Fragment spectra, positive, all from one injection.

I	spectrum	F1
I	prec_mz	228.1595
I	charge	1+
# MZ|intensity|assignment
70.0654|169|
85.0649|269|C5H9O+
86.0965|632|
93.0699|77|C7H9+
95.0856|99|C7H11+
99.0441|86|C5H7O2+
107.0857|86|C8H11+
109.0650|172|C7H9O+
116.0709|999|
121.1014|95|C9H13+
123.0807|885|C8H11O+
149.0599|83|
149.0963|87|C10H13O+
151.0758|98|C9H11O2+
163.9402|118|
165.0912|642|C10H13O2+
166.0943|98|
167.1068|273|C10H15O2+
Result: The ion is C12H22NO3+. Observed at 85 s.

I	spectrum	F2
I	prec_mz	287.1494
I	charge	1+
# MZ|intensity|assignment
59.0496|438|C3H7O+
69.0702|530|C5H9+
81.0701|585|C6H9+
83.0856|416|C6H11+
85.0649|329|C5H9O+
90.9767|586|
93.0700|753|C7H9+
95.0856|481|C7H11+
107.0857|403|C8H11+
113.0598|999|C6H9O2+
119.0858|335|C9H11+
121.1015|298|C9H13+
128.1073|394|
133.1015|387|C10H13+
151.1120|256|C10H15O+
159.1166|287|C12H15+
188.1284|475|
217.1951|425|
Result: The ion is C14H23O6+. Observed at 262 s.

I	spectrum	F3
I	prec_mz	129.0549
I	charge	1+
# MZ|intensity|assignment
55.0548|999|C4H7+
56.0581|57|
59.0496|211|C3H7O+
77.9989|28|
78.9973|23|
83.0493|437|C5H7O+
84.0446|76|
84.0526|23|
84.0810|77|
87.0042|116|
97.0078|55|
101.0599|385|C5H9O2+
102.0633|25|
109.0412|21|
111.0443|118|C6H7O2+
113.9640|81|
118.0465|24|
129.0550|47|C6H9O3+ precursor
Result: Ion C6H9O3+, likely [M+H]+ of C6H8O3; structure open. Likely class: Lactones. Observed at 58 s.
Candidates for C6H8O3 [M+H]+, with the chance of each: Oxepane-2,7-dione, O=C1CCCCC(=O)O1: 14% | none of these: 86%

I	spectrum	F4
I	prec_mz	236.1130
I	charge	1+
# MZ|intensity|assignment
57.0340|53|C3H5O+
81.0700|66|C6H9+
93.0700|65|C7H9+
95.0493|50|C6H7O+
95.0856|54|C7H11+
101.0598|999|C5H9O2+
102.0632|102|
105.0701|57|C8H9+
107.0858|63|C8H11+
109.0649|136|C7H9O+
123.0807|52|C8H11O+
133.1017|59|
159.0652|291|C7H11O4+
175.0759|67|
189.0914|48|
192.1388|75|
219.1019|115|
219.1385|71|
Result: Ion C9H18NO6+, likely [M+NH4]+ of C9H14O6; structure open. Observed at 175 s.
Candidates for C9H14O6 [M+NH4]+, with the chance of each: 1,1-diacetyloxypropan-2-yl acetate, CC(=O)OC(C)C(OC(C)=O)OC(C)=O: 13% | triacetin, CC(=O)OCC(COC(C)=O)OC(C)=O: 4% | 1-acetyloxypropan-2-yl 2-acetyloxyacetate, CC(=O)OCC(=O)OC(C)COC(C)=O: 3% | none of these: 80%

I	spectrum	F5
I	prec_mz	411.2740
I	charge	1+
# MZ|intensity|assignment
59.0496|537|C3H7O+
71.0495|396|C4H7O+
81.0700|313|C6H9+
85.0649|606|C5H9O+
93.0700|335|C7H9+
99.0442|372|C5H7O2+
107.0857|832|C8H11+
109.0650|371|C7H9O+
109.1013|366|C8H13+
119.0858|278|C9H11+
121.1014|245|C9H13+
123.0807|267|C8H11O+
125.0964|999|C8H13O+
133.1015|260|C10H13+
143.1070|449|C8H15O2+
149.0598|284|C9H9O2+
153.0912|309|C9H13O2+
167.1066|249|C10H15O2+
Result: The ion is C23H39O6+. Observed at 224 s.

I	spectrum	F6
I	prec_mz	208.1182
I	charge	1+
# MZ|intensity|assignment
59.0496|494|C3H7O+
81.0700|573|C6H9+
87.0443|239|C4H7O2+
89.0597|285|C4H9O2+
95.0494|155|C6H7O+
96.0444|287|
103.0755|370|C5H11O2+
109.0650|272|C7H9O+
127.0757|999|C7H11O2+
131.0860|128|
133.0865|126|C6H13O3+
137.0603|118|C8H9O2+
145.0863|593|C7H13O3+
149.0965|245|
151.0757|140|
162.0554|177|
173.0813|211|C8H13O4+
184.9697|273|
Result: The ion is C8H18NO5+. Observed at 86 s.

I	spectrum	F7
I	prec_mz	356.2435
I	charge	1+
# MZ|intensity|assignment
81.0701|57|C6H9+
93.0700|63|C7H9+
95.0855|79|C7H11+
107.0858|83|C8H11+
109.1014|92|C8H13+
121.1015|62|C9H13+
138.1281|86|C9H16N+
166.1229|100|C10H16NO+
167.1070|76|C10H15O2+
184.1337|431|C10H18NO2+
292.2271|90|C18H30NO2+
310.2373|94|C18H32NO3+
320.2219|113|C19H30NO3+
328.2484|403|C18H34NO4+
329.2519|113|
338.2329|408|C19H32NO4+
339.2361|97|
356.2434|999|C19H34NO5+ precursor
Result: The ion is C19H34NO5+. Observed at 247 s.

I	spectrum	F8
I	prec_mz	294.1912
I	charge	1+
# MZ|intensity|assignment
70.0654|536|
71.0494|636|C4H7O+
79.0545|519|C6H7+
93.0698|594|C7H9+
95.0855|595|C7H11+
97.0648|888|C6H9O+
99.0441|949|C5H7O2+
107.0857|515|C8H11+
109.0650|654|C7H9O+
121.1013|550|C9H13+
123.0806|656|C8H11O+
125.0599|574|C7H9O2+
125.0963|699|C8H13O+
127.1119|781|C8H15O+
149.0961|666|C10H13O+
155.1068|528|C9H15O2+
209.1175|999|C12H17O3+
223.1327|631|C13H19O3+
Result: The ion is C13H28NO6+. Observed at 157 s.

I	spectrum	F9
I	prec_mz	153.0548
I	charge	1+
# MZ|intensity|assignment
67.0546|27|C5H7+
72.9374|68|
79.0545|26|
81.0700|43|
93.0699|52|
95.0128|30|C5H3O2+
95.0492|999|C6H7O+
96.0525|55|
107.0856|40|
110.0364|147|C6H6O2+•
111.0442|77|C6H7O2+
111.0806|26|
113.9639|214|
125.0600|459|C7H9O2+
126.0633|28|
131.9746|42|
139.0394|232|
153.0548|196|C8H9O3+ precursor
Result: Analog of 3,4-Dimethoxy-5-hydroxybenzaldehyde (COc1cc(C=O)cc(O)c1OC); mass difference -30.0106, -CH2O. Formula C8H8O3, [M+H]+. The scaffold is a hypothesis. Observed at 125 s.

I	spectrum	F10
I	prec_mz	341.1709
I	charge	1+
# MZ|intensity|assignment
70.0654|75|C4H8N+
85.0648|308|C5H9O+
86.0965|53|C5H12N+
89.0596|55|C4H9O2+
95.0492|53|C6H7O+
99.0441|93|C5H7O2+
109.0649|89|C7H9O+
111.0805|62|C7H11O+
123.0807|63|C8H11O+
133.0862|76|C6H13O3+
137.0600|82|C8H9O2+
153.0908|73|C9H13O2+
171.0765|165|C7H11N2O3+
188.0707|64|
295.1649|65|C15H23N2O4+
323.1602|80|C16H23N2O5+
323.2332|61|
341.1707|999|C16H25N2O6+ precursor
Result: Ion C16H25N2O6+, likely [M+H]+ of C16H24N2O6; structure open. Observed at 156 s.
Candidates for C16H24N2O6 [M+H]+, with the chance of each: Miridesap, O=C(O)C1CCCN1C(=O)CCCCC(=O)N1CCCC1C(=O)O: 18% | none of these: 82%

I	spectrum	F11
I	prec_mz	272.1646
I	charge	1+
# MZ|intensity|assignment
67.0545|34|
81.0700|39|
88.0757|187|C4H10NO+
93.0699|42|C7H9+
95.0855|35|
99.0441|32|
105.0700|33|
107.0856|61|C8H11+
109.1013|44|C8H13+
121.1014|47|C9H13+
133.1018|34|
147.1169|40|
149.0964|34|
155.1068|33|
159.1169|34|
167.0856|999|C13H11+
168.0889|135|
183.0809|34|
Result: The ion is C17H22NO2+. Likely class: Benzene and substituted derivatives. Observed at 216 s.
Candidates, with the chance of each: Diphenhydramine-N-oxide, C[N+](C)([O-])CCOC(c1ccccc1)c1ccccc1 as [M+H]+: 16% | (4-phenylphenyl)methyl butanoate, CCCC(=O)OCc1ccc(-c2ccccc2)cc1 as [M+NH4]+: 10% | none of these: 74%

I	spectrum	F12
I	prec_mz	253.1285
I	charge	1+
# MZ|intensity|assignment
59.0496|89|C3H7O+
70.0655|65|
84.0810|40|
87.0442|531|C4H7O2+
89.0598|539|C4H9O2+
103.0391|999|C4H7O3+
103.0754|78|C5H11O2+
104.0423|40|
121.0862|194|C5H13O3+
131.0706|213|C6H11O3+
133.0863|343|C6H13O3+
134.0968|82|
147.0654|40|C6H11O4+
160.0757|810|
170.0574|46|
207.1235|135|C9H19O5+
236.1283|55|
253.1281|45|C10H21O7+ precursor
Result: Ion C10H21O7+, likely [M+H]+ of C10H20O7; structure open. Observed at 62 s.

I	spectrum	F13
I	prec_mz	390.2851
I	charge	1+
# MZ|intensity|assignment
57.0703|80|C4H9+
59.0496|85|C3H7O+
71.0858|94|C5H11+
81.0700|44|C6H9+
85.0650|51|C5H9O+
89.0598|146|C4H9O2+
95.0492|64|C6H7O+
99.0441|66|C5H7O2+
107.0855|78|C8H11+
109.0651|51|C7H9O+
125.0963|79|C8H13O+
133.0862|60|C6H13O3+
143.1069|68|C8H15O2+
149.0235|999|C8H5O3+
150.0269|59|
167.0342|79|C8H7O4+
291.1953|43|C18H27O3+
309.2061|43|C18H29O4+
Result: The ion is C20H40NO6+. Observed at 191 s.

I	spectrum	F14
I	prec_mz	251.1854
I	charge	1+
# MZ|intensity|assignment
57.0340|48|C3H5O+
59.0496|999|C3H7O+
60.0530|32|
81.0701|29|
85.0650|48|C5H9O+
93.0700|45|C7H9+
95.0492|39|
99.0442|50|C5H7O2+
105.0701|24|
107.0857|26|
109.0650|41|C7H9O+
113.0598|26|
117.0913|106|C6H13O2+
123.0807|42|C8H11O+
133.1017|39|
175.1122|36|
233.1541|28|
234.1487|36|
Result: Ion C12H27O5+, likely [M+H]+ of C12H26O5; structure open. Likely class: Organooxygen compounds. Observed at 166 s.
Candidates for C12H26O5 [M+H]+, with the chance of each: Tetrapropylene glycol, CC(O)COC(C)COC(C)COC(C)CO: 48% | CC(O)COCC(C)OC(C)COCC(C)O: 5% | 1-[2-[2-(2-hydroxypropoxy)propoxy]propoxy]propan-2-ol, CC(O)COCC(C)OCC(C)OCC(C)O: 4% | CC(O)COC(C)COCC(C)OCC(C)O: 4% | none of these: 39%

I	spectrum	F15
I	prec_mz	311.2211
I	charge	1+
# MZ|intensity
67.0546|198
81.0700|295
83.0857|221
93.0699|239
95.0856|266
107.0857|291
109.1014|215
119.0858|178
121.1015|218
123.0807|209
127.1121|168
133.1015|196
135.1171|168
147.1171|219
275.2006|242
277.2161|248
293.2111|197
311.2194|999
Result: No confident match or formula. Observed at 244 s.

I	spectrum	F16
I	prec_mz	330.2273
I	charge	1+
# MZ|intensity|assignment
67.0546|172|C5H7+
79.0544|149|C6H7+
81.0700|268|C6H9+
93.0699|227|C7H9+
95.0856|262|C7H11+
107.0857|265|
109.1014|146|C8H13+
121.1014|336|C9H13+
133.1015|153|C10H13+
135.1171|174|C10H15+
213.1641|227|C16H21+
231.1745|157|C16H23O+
241.1588|154|C17H21O+
249.1848|200|C16H25O2+
259.1694|636|C17H23O2+
260.1728|152|
277.1799|999|C17H25O3+
278.1832|222|
Result: Level 3: related to the [M+NH4]+ ion of alprostadil, CCCCCC(O)C=CC1C(O)CC(=O)C1CCCCCCC(=O)O, with -C3H6 (-42.0470 Da). Likely C17H28O5, observed as [M+NH4]+. The scaffold is a hypothesis. Observed at 253 s.

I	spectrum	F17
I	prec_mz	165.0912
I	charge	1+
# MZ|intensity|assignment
59.0496|307|C3H7O+
67.0546|55|C5H7+
73.0651|999|C4H9O+
84.9598|391|
93.0699|70|C7H9+
95.0856|62|C7H11+
107.0857|62|C8H11+
109.0650|88|C7H9O+
109.1014|117|C8H13+
119.0858|119|C9H11+
120.0811|66|
121.0286|87|C7H5O2+
123.0807|155|C8H11O+
137.0965|377|C9H13O+
147.0807|126|C10H11O+
149.0600|52|C9H9O2+
155.1067|49|
165.0912|170|C10H13O2+ precursor
Result: The ion is C10H13O2+. May be an in-source fragment. Observed at 108 s.

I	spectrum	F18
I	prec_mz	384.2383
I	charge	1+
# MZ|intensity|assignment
71.0494|236|C4H7O+
74.0967|144|
93.0699|158|C7H9+
95.0857|254|C7H11+
99.0442|999|C5H7O2+
107.0857|216|C8H11+
111.0807|153|C7H11O+
123.0807|190|C8H11O+
125.0963|166|C8H13O+
133.1015|148|C10H13+
147.1170|135|C11H15+
165.0913|197|C10H13O2+
165.1276|165|C11H17O+
167.1068|153|C10H15O2+
183.1020|500|C10H15O3+
267.1589|142|C15H23O4+
331.1909|148|C20H27O4+
349.2012|238|C20H29O5+
Result: The ion is C20H34NO6+. Observed at 243 s.

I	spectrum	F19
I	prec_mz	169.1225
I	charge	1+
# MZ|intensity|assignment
57.0340|196|C3H5O+
71.0495|199|C4H7O+
79.0544|149|C6H7+
81.0700|249|C6H9+
93.0700|160|C7H9+
95.0492|145|C6H7O+
95.0856|340|C7H11+
99.0441|999|C5H7O2+
107.0857|287|C8H11+
109.0650|355|C7H9O+
111.0442|133|C6H7O2+
111.0806|306|C7H11O+
123.0807|550|C8H11O+
125.0600|125|C7H9O2+
125.0964|128|C8H13O+
151.0755|352|
153.0912|182|C9H13O2+
169.1225|140|C10H17O2+ precursor
Result: The ion is C10H17O2+. Observed at 138 s.

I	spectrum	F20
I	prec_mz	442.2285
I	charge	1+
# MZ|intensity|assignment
86.0966|156|
101.0598|98|C5H9O2+
107.0855|142|C8H11+
121.1014|287|C9H13+
153.0913|104|C9H13O2+
163.1117|552|C11H15O+
167.1070|101|C10H15O2+
181.1225|908|C11H17O2+
182.1260|148|
185.1176|71|C10H17O3+
191.1070|345|C12H15O2+
209.1175|664|C12H17O3+
210.1214|104|
227.1278|999|C12H19O4+
228.1312|168|
245.1384|499|C12H21O5+
246.1420|72|
263.1489|471|C12H23O6+
Result: Ion C18H36NO11+, likely [M+NH4]+ of C18H32O11; structure open. Observed at 152 s.

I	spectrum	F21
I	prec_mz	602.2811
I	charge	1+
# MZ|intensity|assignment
69.0338|114|C4H5O+
83.0493|53|C5H7O+
86.0966|66|
87.0442|242|C4H7O2+
89.0598|344|C4H9O2+
111.0443|94|C6H7O2+
133.0863|160|C6H13O3+
151.0757|53|C9H11O2+
161.0597|55|C10H9O2+
163.0753|213|C10H11O2+
167.0704|999|C9H11O3+
168.0739|94|
179.0705|49|C10H11O3+
181.0863|54|C10H13O3+
193.0865|226|C11H13O3+
249.1121|56|C14H17O4+
355.1534|79|
405.1914|61|C22H29O7+
Result: Ion C28H44NO13+, likely [M+NH4]+ of C28H40O13; structure open. Likely class: Lignan glycosides. Observed at 165 s.
Candidates for C28H40O13 [M+NH4]+, with the chance of each: COc1cc(CC(CO)C(COC2OC(CO)C(O)C(O)C2O)Cc2cc(OC)c(O)c(OC)c2)cc(OC)c1O: 22% | COCC(Cc1cc(OC)c(O)c(OC)c1)C(COC1OC(CO)C(O)C(O)C1O)Cc1cc(O)c(O)c(OC)c1: 4% | COc1cc(CC(CO)C(CO)Cc2cc(OC)c(OC3OC(CO)C(O)C(O)C3O)c(OC)c2)cc(OC)c1O: 3% | none of these: 71%

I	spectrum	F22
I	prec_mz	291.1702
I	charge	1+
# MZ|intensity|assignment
70.0655|87|C4H8N+
84.0809|732|C5H10N+
85.0843|74|
86.0965|78|C5H12N+
97.0649|104|C6H9O+
99.0441|135|C5H7O2+
123.0808|76|C8H11O+
132.0845|123|
133.1014|69|C10H13+
141.0914|69|C8H13O2+
193.1230|74|C12H17O2+
237.1126|83|
239.0917|116|
239.1280|95|
245.1649|999|C15H21N2O+
246.1692|146|
257.1388|93|
291.1702|431|C16H23N2O3+ precursor
Result: Ion C16H23N2O3+, likely [M+H]+ of C16H22N2O3; structure open. Observed at 134 s.

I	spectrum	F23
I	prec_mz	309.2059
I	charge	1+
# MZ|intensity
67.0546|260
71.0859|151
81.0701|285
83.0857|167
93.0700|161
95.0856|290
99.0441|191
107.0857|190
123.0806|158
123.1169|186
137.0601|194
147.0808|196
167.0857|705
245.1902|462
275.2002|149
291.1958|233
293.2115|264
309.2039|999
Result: No annotation. Observed at 262 s.

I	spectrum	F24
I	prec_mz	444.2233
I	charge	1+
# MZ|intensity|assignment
59.0496|213|C3H7O+
89.0598|103|C4H9O2+
99.0442|72|C5H7O2+
101.0234|67|C4H5O3+
105.0337|248|C7H5O+
109.0649|49|C7H9O+
117.0913|52|C6H13O2+
121.1015|47|C9H13+
145.0499|85|C6H9O4+
149.0599|999|C9H9O2+
150.0629|111|
159.0653|218|C7H11O4+
163.0754|716|C10H11O2+
164.0791|75|
193.0867|116|C11H13O3+
247.1178|87|C11H19O6+
320.1855|126|C18H26NO4+
351.1443|49|C18H23O7+
Result: Ion C21H34NO9+, likely [M+NH4]+ of C21H30O9; structure open. Likely class: Benzene and substituted derivatives. Observed at 253 s.

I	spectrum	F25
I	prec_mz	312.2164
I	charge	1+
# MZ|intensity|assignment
67.0546|74|C5H7+
74.0967|228|C4H12N+
81.0700|157|C6H9+
93.0699|58|C7H9+
95.0856|190|C7H11+
96.0808|152|C6H10N+
98.0965|535|C6H12N+
109.1013|124|C8H13+
122.0966|223|C8H12N+
123.0807|241|C8H11O+
140.1073|999|C8H14NO+
141.0914|147|C8H13O2+
141.1106|110|
155.1068|67|C9H15O2+
173.1175|76|C9H17O3+
277.2162|63|
294.2061|75|C17H28NO3+
312.2169|614|C17H30NO4+ precursor
Result: Level 4: C17H30NO4+. Observed at 233 s.

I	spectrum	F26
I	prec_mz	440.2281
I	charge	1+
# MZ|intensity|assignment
70.0654|139|
87.0441|143|C4H7O2+
89.0598|389|C4H9O2+
91.8888|130|
95.0491|105|C6H7O+
99.0441|115|C5H7O2+
109.0649|116|C7H9O+
123.0807|117|C8H11O+
124.0759|175|
137.0602|126|C8H9O2+
149.0966|108|C10H13O+
150.0551|107|C8H8NO2+
163.0755|165|C10H11O2+
166.0864|118|C9H12NO2+
167.0704|999|C9H11O3+
180.1021|336|C10H14NO2+
193.0864|192|C11H13O3+
317.1503|283|
Result: The ion is C22H34NO8+. Observed at 181 s.

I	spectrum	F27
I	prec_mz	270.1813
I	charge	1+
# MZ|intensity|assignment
58.0656|282|C3H8N+
70.0655|789|C4H8N+
84.0809|999|C5H10N+
91.0543|436|C7H7+
99.0442|259|C5H7O2+
109.0650|177|C7H9O+
110.0967|931|C7H12N+
116.0708|827|C5H10NO2+
117.0702|165|C9H9+
127.1232|558|C7H15N2+
137.0764|143|
173.1288|460|C8H17N2O2+
198.1129|165|C10H16NO3+
200.1289|141|C10H18NO3+
235.1334|170|
252.1705|186|C13H22N3O2+
253.1546|421|C13H21N2O3+
270.1812|669|C13H24N3O3+ precursor
Result: Ion C13H24N3O3+, likely [M+H]+ of C13H23N3O3; structure open. Observed at 123 s.

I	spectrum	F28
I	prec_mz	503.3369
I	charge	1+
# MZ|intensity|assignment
73.0287|288|C3H5O2+
80.0546|110|
87.0441|155|C4H7O2+
89.0598|648|
95.0856|144|C7H11+
102.0677|140|
109.0651|108|C7H9O+
109.1013|188|C8H13+
119.0859|160|C9H11+
121.1014|106|C9H13+
123.0806|96|C8H11O+
133.0862|323|
133.1015|138|C10H13+
143.1068|101|C8H15O2+
155.1068|99|C9H15O2+
177.1123|105|
265.1437|207|C15H21O4+
503.3369|999|C30H47O6+ precursor
Result: The ion is C30H47O6+. Observed at 209 s.

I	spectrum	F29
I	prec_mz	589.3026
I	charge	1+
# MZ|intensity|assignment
89.0598|193|
125.0964|113|C8H13O+
133.0864|102|
299.1390|683|C17H19N2O3+
301.1550|125|C17H21N2O3+
333.1840|211|C21H23N3O+•
346.1918|383|C22H24N3O+
347.1945|168|
348.2071|502|C22H26N3O+
349.2101|108|
392.1974|164|C23H26N3O3+
405.2043|111|C24H27N3O3+•
406.2122|340|C24H28N3O3+
421.2358|211|C25H31N3O3+•
464.2180|999|C26H30N3O5+
465.2248|693|
466.2331|458|C26H32N3O5+
589.3013|263|C33H41N4O6+ precursor
Result: Ion C33H41N4O6+, likely [M+H]+ of C33H40N4O6; structure open. Likely class: Tetrapyrroles and derivatives. Observed at 228 s.

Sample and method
Source: Homo sapiens
MS platform: Q Exactive
Study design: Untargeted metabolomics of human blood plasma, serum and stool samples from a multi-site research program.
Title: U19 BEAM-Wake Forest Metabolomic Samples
